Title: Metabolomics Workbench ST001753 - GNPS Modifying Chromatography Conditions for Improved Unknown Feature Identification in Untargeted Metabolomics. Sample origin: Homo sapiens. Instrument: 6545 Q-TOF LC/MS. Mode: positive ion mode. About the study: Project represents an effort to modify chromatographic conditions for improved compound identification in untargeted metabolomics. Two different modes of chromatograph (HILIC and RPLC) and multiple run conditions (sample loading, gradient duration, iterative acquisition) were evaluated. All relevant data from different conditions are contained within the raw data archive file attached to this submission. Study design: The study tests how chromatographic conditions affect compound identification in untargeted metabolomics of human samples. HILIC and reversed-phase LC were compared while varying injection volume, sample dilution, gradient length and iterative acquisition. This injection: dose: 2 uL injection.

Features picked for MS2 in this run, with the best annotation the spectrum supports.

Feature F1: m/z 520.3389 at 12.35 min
ion at 520.3394, 100 = C26H51NO7P+ precursor
ion at 104.1070, 97 = C5H14NO+
ion at 184.0733, 90 = C5H15NO4P+
ion at 502.3229, 26
ion at 57.0699, 21 = C4H9+
ion at 89.0602, 20
ion at 86.0979, 19
ion at 309.1786, 18
ion at 185.0790, 16
ion at 67.0556, 16
ion at 124.9948, 15
ion at 163.0138, 13
ion at 133.0827, 12
ion at 74.0968, 11 = C4H12N+
ion at 177.1126, 11
ion at 205.0861, 11 = C12H13O3+
ion at 282.9269, 10
ion at 285.9502, 7
ion at 477.2323, 7
ion at 111.0919, 7
ion at 81.0698, 6 = C6H9+
ion at 184.1740, 5
Lipid: LPC 18:2 (C26H50NO7P, [M+H]+). Double-bond position and branching are not determined.

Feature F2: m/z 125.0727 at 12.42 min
ion at 42.0346, 100 = C2H4N+ (C4H5NO lost)
ion at 56.0510, 33
ion at 84.0442, 31 = C4H6NO+ (C2H3N lost)
ion at 125.0697, 15 = C6H9N2O+ precursor
ion at 109.0750, 13
ion at 57.0699, 10 = C4H9+ (C2N2O lost)
ion at 67.0301, 8
Ion formula C6H9N2O+; adduct and structure open.

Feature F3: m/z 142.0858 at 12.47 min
ion at 44.0494, 100 = C2H6N+ (C5H6O2 lost)
ion at 142.0853, 76 = C7H12NO2+ precursor
ion at 82.0654, 65 = C5H8N+ (C2H4O2 lost)
ion at 100.0770, 49
ion at 98.0968, 45 = C6H12N+ (CO2 lost)
ion at 124.0861, 32
ion at 67.0531, 31 = C5H7+ (C2H5NO2 lost)
ion at 70.0639, 29 = C4H8N+ (C3H4O2 lost)
ion at 56.9409, 28
ion at 83.0859, 27 = C6H11+ (CHNO2 lost)
ion at 81.0559, 27
ion at 96.0818, 20
ion at 74.0587, 16
ion at 58.0643, 16 = C3H8N+ (C4H4O2 lost)
ion at 115.0484, 16
ion at 107.0721, 14 = C7H9N+•
ion at 55.0534, 9 = C4H7+ (C3H5NO2 lost)
C7H12NO2+; most likely C7H11NO2 as [M+H]+. No structure assigned.
Candidates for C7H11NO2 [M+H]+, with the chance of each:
Arecaidine, CN1CCC=C(C(=O)O)C1: 0.30
4-methyl-3a,5,6,6a-tetrahydro-3H-furo[3,2-b]pyrrol-2-one, CN1CCC2OC(=O)CC21: 0.11
not listed: 0.59

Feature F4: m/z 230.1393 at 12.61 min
ion at 230.1397, 100 = C12H16N5+ precursor
ion at 82.0653, 20 = C5H8N+ (C7H8N4 lost)
ion at 124.0873, 19 = C6H10N3+ (C6H6N2 lost)
ion at 148.0875, 16 = C8H10N3+ (C4H6N2 lost)
ion at 107.0602, 15 = C6H7N2+ (C6H9N3 lost)
ion at 66.0334, 7 = C4H4N+ (C8H12N4 lost)
ion at 42.0345, 6 = C2H4N+ (C10H12N4 lost)
ion at 44.0575, 4
ion at 109.0465, 4
ion at 41.0384, 2 = C3H5+ (C9H11N5 lost)
ion at 212.2295, 2
ion at 89.0598, 2
ion at 58.0661, 1 = C3H8N+ (C9H8N4 lost)
ion at 107.0933, 1
ion at 149.0797, 1
Ion formula C12H16N5+; adduct and structure open. Class: Diazines.

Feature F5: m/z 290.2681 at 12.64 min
ion at 290.2682, 100 = C16H36NO3+ precursor
ion at 242.2464, 37 = C15H32NO+ (CH4O2 lost)
ion at 56.0498, 29 = C3H6N+
ion at 122.0811, 24 = C4H12NO3+ (C12H24 lost)
ion at 44.0499, 14 = C2H6N+
ion at 58.0643, 14 = C3H8N+
ion at 57.0712, 12
ion at 100.1113, 10 = C6H14N+ (C10H22O3 lost)
ion at 68.0517, 10
ion at 88.0753, 10 = C4H10NO+
ion at 210.2190, 10
ion at 45.0337, 7 = C2H5O+
ion at 103.9520, 6
ion at 217.0622, 5
ion at 159.1146, 5
ion at 272.2547, 3
ion at 243.2478, 3
ion at 219.1754, 3
ion at 205.1158, 3
ion at 219.0810, 3
ion at 87.9542, 2
ion at 74.0586, 1
Ion formula C16H36NO3+; adduct and structure open.
Candidates, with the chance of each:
16-hydroxypalmitic acid, O=C(O)CCCCCCCCCCCCCCCO as [M+NH4]+: 0.26
hydroxyhexadecanoate, CCCCCCCCCCCCCCC(O)C(=O)O as [M+NH4]+: 0.07
N,N-bis(2-hydroxyethyl)dodecan-1-amine oxide, CCCCCCCCCCCC[N+]([O-])(CCO)CCO as [M+H]+: 0.04
not listed: 0.63

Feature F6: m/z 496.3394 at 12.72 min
ion at 184.0728, 100 = C5H15NO4P+
ion at 104.1067, 85 = C5H14NO+
ion at 496.3409, 68 = C24H51NO7P+ precursor
ion at 478.3289, 19 = C24H49NO6P+ (H2O lost)
ion at 89.0601, 10
ion at 283.1779, 7
ion at 338.1826, 6
ion at 153.0526, 6
ion at 202.1090, 6
ion at 131.0673, 5
ion at 57.0697, 5 = C4H9+
ion at 177.1106, 5
ion at 86.0958, 4 = C5H12N+
ion at 452.3851, 4
ion at 355.3156, 3
ion at 284.1849, 3
[M+H]+ of LPC 16:0, C24H50NO7P (rule-based lipid annotation). The spectrum gives chain length, not branching or attachment site.

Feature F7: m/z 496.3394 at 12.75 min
ion at 184.0718, 100 = C5H15NO4P+
ion at 104.1065, 60 = C5H14NO+
ion at 496.3383, 43 = C24H51NO7P+ precursor
ion at 283.1740, 18
ion at 89.0578, 13
ion at 45.0438, 11
ion at 86.0978, 10
ion at 177.1106, 9
ion at 478.3284, 8 = C24H49NO6P+ (H2O lost)
ion at 59.0600, 8
ion at 283.1533, 7
ion at 121.1011, 7 = C9H13+
ion at 284.1674, 6
ion at 258.1066, 5
ion at 166.0571, 4
ion at 45.0338, 4 = C2H5O+
ion at 133.0861, 4
ion at 179.1780, 4
ion at 283.2519, 3
[M+H]+ of LPC 16:0, C24H50NO7P (rule-based lipid annotation). Branching and the place of the chain on the backbone are not determined.

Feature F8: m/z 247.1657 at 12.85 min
ion at 124.0874, 100 = C6H10N3+ (C6H9N3 lost)
ion at 42.0344, 15 = C2H4N+
ion at 148.0858, 11 = C8H10N3+ (C4H9N3 lost)
ion at 189.1132, 9 = C10H13N4+ (C2H6N2 lost)
ion at 174.0989, 7
ion at 88.0725, 6
ion at 57.0694, 4 = C4H9+ (C8H10N6 lost)
ion at 71.0713, 3
Ion formula C12H19N6+; adduct and structure open.

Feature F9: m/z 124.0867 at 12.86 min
ion at 42.0343, 100 = C2H4N+ (C4H6N2 lost)
ion at 124.0865, 95 = C6H10N3+ precursor
ion at 83.0598, 63 = C4H7N2+ (C2H3N lost)
ion at 107.0608, 10 = C6H7N2+ (NH3 lost)
ion at 106.0651, 6
ion at 84.0445, 5
Ion formula C6H10N3+; adduct and structure open.

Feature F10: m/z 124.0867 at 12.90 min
ion at 42.0344, 100 = C2H4N+ (C4H6N2 lost)
ion at 83.0603, 57 = C4H7N2+ (C2H3N lost)
ion at 124.0855, 42 = C6H10N3+ precursor
ion at 107.0600, 9 = C6H7N2+ (NH3 lost)
ion at 41.0386, 5 = C3H5+ (C3H5N3 lost)
ion at 78.0358, 3
Ion formula C6H10N3+; adduct and structure open.

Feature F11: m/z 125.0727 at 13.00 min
ion at 42.0345, 100 = C2H4N+ (C4H5NO lost)
ion at 84.0451, 61 = C4H6NO+ (C2H3N lost)
ion at 125.0690, 49
ion at 41.0388, 31 = C3H5+ (C3H4N2O lost)
ion at 107.0607, 21 = C6H7N2+ (H2O lost)
ion at 68.0487, 14 = C4H6N+ (C2H3NO lost)
ion at 110.0835, 11
ion at 83.0616, 11
ion at 43.0373, 8
ion at 110.0471, 5
Ion formula C6H9N2O+; adduct and structure open.

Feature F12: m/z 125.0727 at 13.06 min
ion at 42.0344, 100 = C2H4N+ (C4H5NO lost)
ion at 84.0440, 96 = C4H6NO+ (C2H3N lost)
ion at 41.0393, 59 = C3H5+ (C3H4N2O lost)
ion at 97.0758, 23 = C5H9N2+ (CO lost)
ion at 43.0190, 18
ion at 43.0376, 15
ion at 69.0457, 9
ion at 58.0633, 7
ion at 66.0329, 6 = C4H4N+ (C2H5NO lost)
ion at 107.0613, 5
ion at 84.0803, 4
ion at 95.0579, 3
Ion formula C6H9N2O+; adduct and structure open.

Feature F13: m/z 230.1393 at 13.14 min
ion at 230.1390, 100 = C12H16N5+ precursor
ion at 124.0861, 51 = C6H10N3+ (C6H6N2 lost)
ion at 107.0605, 20 = C6H7N2+ (C6H9N3 lost)
ion at 149.0812, 19 = C7H9N4+ (C5H7N lost)
ion at 115.0887, 8
ion at 60.0807, 7 = C3H10N+ (C9H6N4 lost)
ion at 66.0338, 5 = C4H4N+ (C8H12N4 lost)
ion at 81.0439, 4 = C4H5N2+ (C8H11N3 lost)
ion at 189.1103, 3
ion at 172.0860, 2 = C10H10N3+ (C2H6N2 lost)
ion at 99.0909, 2 = C5H11N2+ (C7H5N3 lost)
ion at 82.0622, 2
Ion formula C12H16N5+; adduct and structure open.

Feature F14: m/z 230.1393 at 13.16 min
ion at 230.1393, 100 = C12H16N5+ precursor
ion at 124.0874, 16 = C6H10N3+ (C6H6N2 lost)
ion at 148.0882, 12
ion at 43.0545, 9 = C3H7+ (C9H9N5 lost)
ion at 82.0659, 8 = C5H8N+ (C7H8N4 lost)
ion at 107.0605, 6 = C6H7N2+ (C6H9N3 lost)
ion at 42.0341, 5 = C2H4N+ (C10H12N4 lost)
ion at 212.2391, 4
ion at 174.0900, 3 = C9H10N4+•
ion at 44.0495, 2 = C2H6N+ (C10H10N4 lost)
ion at 66.0332, 2 = C4H4N+ (C8H12N4 lost)
ion at 45.0341, 2
ion at 189.1064, 1
ion at 149.0761, 1
ion at 186.1093, 1
ion at 62.0612, 1
ion at 172.0852, 1
ion at 85.1073, 1
Ion formula C12H16N5+; adduct and structure open.

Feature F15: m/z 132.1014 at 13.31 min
ion at 59.0731, 100
ion at 58.0651, 62 = C3H8N+ (C3H6O2 lost)
ion at 62.9295, 59
ion at 45.0339, 24 = C2H5O+ (C4H9NO lost)
ion at 132.1001, 13 = C6H14NO2+ precursor
ion at 104.0502, 7
ion at 68.0496, 7 = C4H6N+ (C2H8O2 lost)
ion at 70.0648, 6 = C4H8N+ (C2H6O2 lost)
ion at 105.0421, 4
ion at 83.9295, 4
Ion formula C6H14NO2+; adduct and structure open. Class: Carboxylic acids and derivatives.
Candidates, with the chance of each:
Alanine betaine, CC(C(=O)[O-])[N+](C)(C)C as [M+H]+: 0.11
(2-methoxy-2-oxoethyl)-trimethylazanium, COC(=O)C[N+](C)(C)C as [M]+: 0.08
not listed: 0.81

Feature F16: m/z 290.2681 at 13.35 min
ion at 290.2664, 100 = C16H36NO3+ precursor
ion at 242.2460, 63 = C15H32NO+ (CH4O2 lost)
ion at 74.0589, 24 = C3H8NO+
ion at 100.1109, 20 = C6H14N+ (C10H22O3 lost)
ion at 57.0699, 20 = C4H9+
ion at 85.1017, 16 = C6H13+
ion at 122.0833, 16
ion at 243.2493, 13
ion at 58.0654, 13 = C3H8N+
ion at 86.0603, 9 = C4H8NO+
ion at 231.1241, 7
ion at 125.0577, 7
ion at 88.0749, 7 = C4H10NO+
ion at 272.2518, 6
ion at 170.0789, 6
ion at 45.0320, 5
ion at 228.2312, 5 = C14H30NO+ (C2H6O2 lost)
ion at 210.2129, 5
ion at 123.0392, 5
ion at 127.0735, 4
ion at 152.0698, 3
ion at 242.1427, 3
Ion formula C16H36NO3+; adduct and structure open.
Candidates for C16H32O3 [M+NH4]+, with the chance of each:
hydroxyhexadecanoate, CCCCCCCCCCCCCCC(O)C(=O)O: 0.10
not listed: 0.90

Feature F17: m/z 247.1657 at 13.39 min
ion at 124.0869, 100 = C6H10N3+ (C6H9N3 lost)
ion at 83.0604, 23 = C4H7N2+ (C8H12N4 lost)
ion at 42.0346, 21 = C2H4N+
ion at 123.0582, 8
ion at 148.0885, 6
ion at 107.0600, 3
Ion formula C12H19N6+; adduct and structure open.

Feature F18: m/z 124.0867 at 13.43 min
ion at 42.0346, 100 = C2H4N+ (C4H6N2 lost)
ion at 124.0865, 91 = C6H10N3+ precursor
ion at 83.0604, 32 = C4H7N2+ (C2H3N lost)
ion at 107.0592, 13 = C6H7N2+ (NH3 lost)
ion at 43.0193, 6
ion at 80.0482, 4
ion at 66.0339, 3
Ion formula C6H10N3+; adduct and structure open.

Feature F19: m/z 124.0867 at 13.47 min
ion at 42.0343, 100 = C2H4N+ (C4H6N2 lost)
ion at 124.0867, 98 = C6H10N3+ precursor
ion at 83.0611, 58 = C4H7N2+ (C2H3N lost)
ion at 107.0582, 6
ion at 96.0432, 5
ion at 106.0643, 3
Ion formula C6H10N3+; adduct and structure open.

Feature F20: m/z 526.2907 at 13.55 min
ion at 44.0500, 100 = C2H6N+
ion at 385.2707, 76
ion at 62.0605, 66 = C2H8NO+
ion at 327.2014, 18
ion at 354.2785, 16
ion at 142.0252, 14 = C2H9NO4P+
ion at 133.0932, 14
ion at 89.0599, 12
ion at 209.1323, 12 = C16H17+
ion at 287.1988, 10 = C19H27O2+
ion at 107.0851, 10 = C8H11+
ion at 526.2979, 10 = C27H45NO7P+ precursor
ion at 311.2269, 8
ion at 79.0537, 8 = C6H7+
ion at 145.0996, 7
ion at 269.2220, 7
ion at 185.1317, 7 = C14H17+
ion at 105.0669, 7
ion at 177.1095, 6
ion at 45.0453, 6
ion at 161.1322, 6 = C12H17+
ion at 146.1070, 6
Level 3: LPE 22:6 | C27H44NO7P | [M+H]+. Double-bond position and branching are not determined.

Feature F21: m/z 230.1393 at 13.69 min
ion at 230.1395, 100 = C12H16N5+ precursor
ion at 124.0875, 22 = C6H10N3+ (C6H6N2 lost)
ion at 107.0598, 19 = C6H7N2+ (C6H9N3 lost)
ion at 149.0809, 14 = C7H9N4+ (C5H7N lost)
ion at 82.0649, 13 = C5H8N+ (C7H8N4 lost)
ion at 172.0863, 12 = C10H10N3+ (C2H6N2 lost)
ion at 189.1105, 7
ion at 42.0334, 5 = C2H4N+ (C10H12N4 lost)
ion at 44.0496, 5 = C2H6N+ (C10H10N4 lost)
ion at 212.2352, 4
ion at 57.0709, 4
ion at 58.0661, 3 = C3H8N+ (C9H8N4 lost)
ion at 97.1001, 3 = C7H13+ (C5H3N5 lost)
ion at 145.0311, 3
ion at 67.0532, 1 = C5H7+ (C7H9N5 lost)
Ion formula C12H16N5+; adduct and structure open. Class: Diazines.

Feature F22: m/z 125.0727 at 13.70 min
ion at 42.0344, 100 = C2H4N+ (C4H5NO lost)
ion at 84.0441, 83 = C4H6NO+ (C2H3N lost)
ion at 83.0617, 65
ion at 55.0544, 34 = C4H7+ (C2H2N2O lost)
ion at 72.0809, 21
ion at 125.0726, 18
ion at 69.0470, 17
ion at 41.0394, 15 = C3H5+ (C3H4N2O lost)
ion at 43.0353, 14
ion at 55.0388, 9
ion at 67.0384, 4
Ion formula C6H9N2O+; adduct and structure open.

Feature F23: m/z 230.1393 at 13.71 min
ion at 230.1383, 100 = C12H16N5+ precursor
ion at 124.0862, 18 = C6H10N3+ (C6H6N2 lost)
ion at 148.0850, 11
ion at 42.0344, 11 = C2H4N+ (C10H12N4 lost)
ion at 172.0860, 10 = C10H10N3+ (C2H6N2 lost)
ion at 149.0799, 9
ion at 107.0588, 7
ion at 82.0644, 6 = C5H8N+ (C7H8N4 lost)
ion at 62.0609, 5
ion at 58.0650, 4 = C3H8N+ (C9H8N4 lost)
ion at 66.0329, 3 = C4H4N+ (C8H12N4 lost)
ion at 189.1156, 3
ion at 83.0597, 3 = C4H7N2+ (C8H9N3 lost)
ion at 80.0487, 2 = C5H6N+ (C7H10N4 lost)
ion at 57.0688, 2 = C4H9+ (C8H7N5 lost)
ion at 84.0869, 2
ion at 108.0611, 2
ion at 44.0492, 1 = C2H6N+ (C10H10N4 lost)
ion at 100.0760, 1
ion at 185.1107, 1
ion at 71.0861, 1 = C5H11+ (C7H5N5 lost)
ion at 130.0875, 1
Ion formula C12H16N5+; adduct and structure open. Class: Diazines.

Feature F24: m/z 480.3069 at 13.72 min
ion at 339.2883, 100 = C21H39O3+ (C2H8NO4P lost)
ion at 44.0500, 90 = C2H6N+
ion at 62.0605, 35 = C2H8NO+
ion at 480.3118, 8 = C23H47NO7P+ precursor
ion at 155.0106, 7 = C3H8O5P+
ion at 308.2893, 6
ion at 340.2906, 5
ion at 121.1008, 4 = C9H13+
ion at 43.0424, 4
ion at 177.1052, 4
ion at 265.2528, 3
Lipid: LPE 18:1 (C23H46NO7P, [M+H]+). Double-bond position and branching are not determined.

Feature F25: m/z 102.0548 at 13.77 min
ion at 58.0652, 100 = C3H8N+ (CO2 lost)
ion at 56.0497, 100 = C3H6N+ (CH2O2 lost)
ion at 42.0345, 55 = C2H4N+ (C2H4O2 lost)
ion at 46.0657, 37 = C2H8N+ (C2O2 lost)
ion at 43.0411, 29
ion at 44.0502, 27 = C2H6N+ (C2H2O2 lost)
ion at 74.0589, 25 = C3H8NO+ (CO lost)
ion at 84.0439, 19 = C4H6NO+ (H2O lost)
ion at 60.0805, 17
ion at 102.0550, 15 = C4H8NO2+ precursor
ion at 74.0478, 10
ion at 43.0177, 10 = C2H3O+ (C2H5NO lost)
ion at 45.0328, 9 = C2H5O+ (C2H3NO lost)
ion at 84.0817, 7
ion at 60.0283, 4
C4H8NO2+; most likely C4H7NO2 as [M+H]+. No structure assigned.
Candidates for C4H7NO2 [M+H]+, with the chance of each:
3-(dimethylamino)oxiran-2-one, CN(C)C1OC1=O: 0.10
1-methylaziridine-2-carboxylic acid, CN1CC1C(=O)O: 0.07
not listed: 0.83
